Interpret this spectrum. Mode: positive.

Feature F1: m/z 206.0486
low (below 10%):
118.069 [C5H12NS+ (C2O4 lost)], 146.065, 104.055 [C4H10NS+ (C3H2O4 lost)], 179.057, 133.053, 174.989, 143.078, 144.084
high (30-70%):
160.044 [C6H10NO2S+ (CH2O2 lost)]
top (above 70% of base peak):
132.049 [C5H10NOS+ (C2H2O3 lost)], 178.055 [C6H12NO3S+ (CO lost)]
Annotation: Formula C7H11NO4S ([M+H]+), rings plus double bonds: 3. No structure assigned. Eluted at 147 s.

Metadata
Sample origin: Mus musculus
Instrument: impact
Preparation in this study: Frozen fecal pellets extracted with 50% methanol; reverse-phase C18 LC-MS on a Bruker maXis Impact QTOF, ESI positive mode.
This injection: material: feces; method: LC-MS C18 positive ESI, maXis Impact; health: healthy; time: day 90 post-infection; latitude and longitude as deposited: 32.84 N, 117.26 W; treatment: uninfected control; extract: 50% methanol; infection phase: post
